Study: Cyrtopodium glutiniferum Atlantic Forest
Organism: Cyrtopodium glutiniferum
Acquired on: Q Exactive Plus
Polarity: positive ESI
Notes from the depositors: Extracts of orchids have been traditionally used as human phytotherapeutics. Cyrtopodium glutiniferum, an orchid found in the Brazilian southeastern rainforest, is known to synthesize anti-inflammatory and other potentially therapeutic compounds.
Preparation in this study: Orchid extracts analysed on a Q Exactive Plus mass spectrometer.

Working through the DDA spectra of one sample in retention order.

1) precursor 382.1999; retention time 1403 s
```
67.055   7.8 <C5H7+>
71.086   7.1 <C5H11+>
74.061   78.8 <C3H8NO+>
81.071   27.6 <C6H9+>
89.061   9.1
95.087   24.2 <C7H11+>
102.056   16.3 <C4H8NO2+>
109.102   10.9 <C8H13+>
120.066   100.0 <C4H10NO3+>
125.096   7.9 <C8H13O+>
291.955   6.9
341.207   56.5
342.216   9.1
377.231   6.8
```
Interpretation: The ion is C18H33KNO5+. This ion alone may not settle the call.

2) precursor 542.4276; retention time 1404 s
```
58.920   1.9
87.045   9.3 <C4H7O2+>
89.060   100.0 <C4H9O2+>
90.064   2.5
107.071   3.0
133.087   43.9 <C6H13O3+>
135.003   16.2
166.026   2.3
177.113   15.1 <C8H17O4+>
227.201   13.0
259.327   2.5
270.978   4.9
283.176   5.3 <C12H27O7+>
288.187   2.1
327.205   3.0
371.229   67.3 <C16H35O9+>
372.231   9.8
482.909   2.7
491.901   2.4
542.428   19.2 <precursor>
```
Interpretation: Likely formula C27H56O9 ([M+NH4]+, ion C27H60NO9+). Class: Organooxygen compounds.
Chance of each structure for C27H56O9 [M+NH4]+: 0.18 CCCCCCCCCCCOCCOCCOCCOCCOCCOCCOCCOCCO; 0.10 CCCCCCCCCC(C)OCCOCCOCCOCCOCCOCCOCCOCCO (in silico); 0.04 CCCCCCCCC(CC)OCCOCCOCCOCCOCCOCCOCCOCCO (in silico); 0.68 none of these

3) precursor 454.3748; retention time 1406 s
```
57.071   7.5 <C4H9+>
59.050   1.6
69.000   1.6
71.086   3.7
85.102   2.8
89.061   97.7 <C4H9O2+>
90.064   6.9
90.977   2.6
107.071   3.5
133.086   38.1 <C6H13O3+>
135.003   2.0
177.113   10.7 <C8H17O4+>
195.123   3.3
227.201   3.7
239.149   3.1
283.176   100.0 <C12H27O7+>
284.180   14.2
413.264   3.8
414.274   1.9
437.346   11.1
438.348   3.0
454.374   8.9 <precursor>
```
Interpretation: Likely formula C23H48O7 ([M+NH4]+, ion C23H52NO7+).
Chance of each structure for C23H48O7 [M+NH4]+: 0.13 CCCCCCCCCCCOCCOCCOCCOCCOCCOCCO; 0.11 CCCCCCCCCC(C)OCCOCCOCCOCCOCCOCCO (in silico); 0.03 CCCCCCC(CCCC)OCCOCCOCCOCCOCCOCCO; 0.03 CCCCCCCCC(CC)OCCOCCOCCOCCOCCOCCO (in silico); 0.70 none of these

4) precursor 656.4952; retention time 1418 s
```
53.003   11.4 <C3HO+>
56.895   2.3
57.034   100.0 <C3H5O+>
58.038   2.5
59.050   36.9 <C3H7O+>
71.086   3.0
81.071   5.2 <C6H9+>
90.977   3.2
99.081   23.6 <C6H11O+>
101.097   4.2 <C6H13O+>
115.076   17.1 <C6H11O2+>
117.091   11.0 <C6H13O2+>
122.047   3.1
133.086   4.5 <C6H13O3+>
157.123   86.6 <C9H17O2+>
158.126   7.1
175.133   14.2 <C9H19O3+>
215.165   18.9 <C12H23O3+>
221.851   3.1
233.176   5.9 <C12H25O4+>
502.760   3.6
639.469   5.8
640.481   3.8
656.495   37.7 <precursor>
```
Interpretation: Likely formula C33H66O11 ([M+NH4]+, ion C33H70NO11+). Class: Organooxygen compounds.
Chance of each structure for C33H66O11 [M+NH4]+: 0.10 C=CCOCC(C)OCC(C)OCC(C)OCC(C)OCC(C)OCC(C)OCC(C)OCC(C)OCC(C)OCC(C)O (in silico); 0.08 C=CCOC(C)COC(C)COC(C)COC(C)COC(C)COC(C)COC(C)COC(C)COC(C)COC(C)CO (in silico); 0.03 CCC(C)(C)C(=O)OCC(C)OCC(C)OCC(C)OCC(C)OCC(C)OCC(C)OCC(C)OCC(C)OCC(C)O; 0.03 C=CCOCCCOCCCOCCCOCCCOCCCOCCCOCCCOCCCOCCCOCC(C)O; 0.76 none of these

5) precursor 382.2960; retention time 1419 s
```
55.055   1.1
56.050   15.1 <C3H6N+>
67.055   8.5 <C5H7+>
69.071   2.6
74.061   49.3 <C3H8NO+>
75.064   1.2
81.071   9.7 <C6H9+>
83.086   2.0
84.045   2.0
91.055   2.2
93.071   2.6
95.086   7.2 <C7H11+>
102.056   42.6 <C4H8NO2+>
103.059   1.9
107.086   2.0
109.102   5.3 <C8H13+>
120.066   100.0 <C4H10NO3+>
121.070   4.0
121.102   1.2
133.102   1.0
245.228   2.1
263.237   2.0
341.208   1.1
364.287   2.1
382.296   14.6 <precursor>
```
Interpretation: The ion is C22H40NO4+.

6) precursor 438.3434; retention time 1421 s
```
57.071   5.8 <C4H9+>
69.071   1.1
71.086   4.4 <C5H11+>
81.071   1.5
83.086   1.5
85.102   1.9
87.044   1.1
89.060   42.4 <C4H9O2+>
90.977   2.2
95.086   1.2
98.920   1.5
109.102   1.5
133.087   16.7 <C6H13O3+>
151.097   1.2
177.113   1.9
227.201   100.0 <C14H27O2+>
228.205   14.8
239.150   53.7 <C10H23O6+>
240.153   5.2
421.310   6.9
422.316   1.1
```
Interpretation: Likely formula C22H44O7 ([M+NH4]+, ion C22H48NO7+).

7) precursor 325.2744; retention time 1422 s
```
55.055   14.3 <C4H7+>
67.055   40.9 <C5H7+>
69.071   47.5 <C5H9+>
71.050   5.7 <C4H7O+>
71.086   9.6 <C5H11+>
79.055   23.0 <C6H7+>
81.071   51.0 <C6H9+>
83.050   9.6 <C5H7O+>
83.086   12.9 <C6H11+>
85.066   6.2 <C5H9O+>
93.070   32.9 <C7H9+>
95.086   59.7 <C7H11+>
97.102   15.1 <C7H13+>
107.086   21.0 <C8H11+>
109.102   29.1 <C8H13+>
111.117   10.3 <C8H15+>
121.102   39.0 <C9H13+>
123.117   16.9 <C9H15+>
135.117   10.8 <C10H15+>
139.112   20.4 <C9H15O+>
176.108   40.2
177.111   5.6
261.222   26.4 <C18H29O+ loss of C2H8O2>
279.233   100.0 <C18H31O2+ loss of C2H6O>
280.236   17.7
281.165   48.1
282.169   17.5
325.274   63.9 <precursor>
```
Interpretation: The ion is C20H37O3+.

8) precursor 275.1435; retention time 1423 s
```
57.071   5.8 <C4H9+>
90.977   4.9
91.055   100.0 <C7H7+>
105.034   25.9 <C7H5O+>
105.071   13.5 <C8H9+>
115.054   4.2 <C9H7+>
117.070   21.9 <C9H9+>
129.071   35.7 <C10H9+>
131.086   15.3 <C10H11+>
141.070   16.1 <C11H9+>
143.086   15.9 <C11H11+>
145.065   9.4 <C10H9O+>
155.086   11.1 <C12H11+>
167.085   4.2 <C13H11+>
169.102   4.9 <C13H13+>
171.080   4.1
179.086   13.7 <C14H11+ loss of C6H8O>
205.102   5.0 <C16H13+ loss of C4H6O>
215.085   10.8
217.101   16.5 <C17H13+ loss of C3H6O>
218.106   4.8
229.102   6.5 <C18H13+ loss of C2H6O>
235.170   16.3
242.108   11.3
245.133   4.5 <C19H17+ loss of CH2O>
257.133   22.9 <C20H17+ loss of H2O>
258.136   11.0
275.143   50.0 <precursor>
```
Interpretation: The ion is C20H19O+.

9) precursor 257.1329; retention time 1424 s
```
80.949   70.7
90.977   19.2
91.055   84.0 <C7H7+>
94.923   2.4
105.070   4.5 <C8H9+>
115.055   2.7
120.987   2.7
126.055   3.4
129.070   24.5 <C10H9+>
141.070   24.3 <C11H9+>
142.123   2.8
165.071   3.6 <C13H9+ loss of C7H8>
179.086   27.4 <C14H11+ loss of C6H6>
197.092   2.9
215.087   5.9 <C17H11+ loss of C3H6>
216.092   5.4
221.130   2.7
222.076   3.1
228.094   13.5 <C18H12+•>
229.101   21.7
239.104   3.4
240.089   3.3
241.102   9.5 <C19H13+ loss of CH4>
242.109   33.4
242.168   2.8
243.113   4.5
255.120   3.1
257.133   100.0 <precursor>
```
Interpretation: The ion is C20H17+.

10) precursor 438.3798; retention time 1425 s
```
55.084   1.6
57.071   7.1 <C4H9+>
69.071   2.1
81.937   1.7
87.045   2.4
89.060   79.8
90.036   1.6
90.064   3.3
90.977   3.3
95.087   2.5
98.919   3.6
99.080   1.8
107.071   3.3
133.086   36.2
135.044   2.0
151.097   2.2
165.144   1.8
177.112   3.5
182.791   1.8
183.045   1.7
227.201   58.2 <C14H27O2+>
228.204   15.2
234.896   2.4
239.149   100.0 <C10H23O6+>
240.153   9.6
293.713   2.1
351.837   2.6
```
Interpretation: Likely formula C23H48O6 ([M+NH4]+, ion C23H52NO6+). Class: Organooxygen compounds.
Chance of each structure for C23H48O6 [M+NH4]+: 0.45 2-[2-[2-[2-(2-tridecoxyethoxy)ethoxy]ethoxy]ethoxy]ethanol, CCCCCCCCCCCCCOCCOCCOCCOCCOCCO; 0.55 none of these

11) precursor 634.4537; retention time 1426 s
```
57.071   21.3 <C4H9+>
71.086   47.8 <C5H11+>
73.065   3.6
80.948   4.4
85.102   24.4 <C6H13+>
87.045   18.5 <C4H7O2+>
89.060   100.0 <C4H9O2+>
90.977   37.9
91.055   5.3 <C7H7+>
119.086   3.6 <C9H11+>
121.065   23.2 <C8H9O+>
131.071   4.2 <C6H11O3+>
133.086   47.7 <C6H13O3+>
147.081   12.0 <C10H11O+>
158.964   20.9
165.091   3.8
177.113   16.2 <C8H17O4+>
226.952   25.9
247.206   15.0
248.209   3.5
258.950   3.8
291.233   17.9 <C19H31O2+>
362.927   10.0
430.915   4.4
491.284   4.0
617.428   60.9 <C33H61O10+ loss of NH3>
618.432   28.0
634.454   82.1 <precursor>
```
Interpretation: [M+NH4]+ of C33H60O10. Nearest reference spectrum Nonoxynol-9, CCCCCCCCCc1ccc(OCCOCCOCCOCCOCCOCCOCCOCCOCCO)cc1; the fit is partial, so an isomer is as likely. Belongs to Benzenoids / Phenol ethers.

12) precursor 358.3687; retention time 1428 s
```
53.003   1.0
57.071   5.4 <C4H9+>
67.055   1.6 <C5H7+>
70.066   8.6
71.086   1.3 <C5H11+>
88.076   15.1
95.087   1.4 <C7H11+>
102.092   1.9
106.087   11.6
164.922   1.7
274.227   1.1
340.358   7.2
340.394   1.2
341.360   1.5
358.369   100.0 <precursor>
```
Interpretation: The ion is C22H48NO2+.
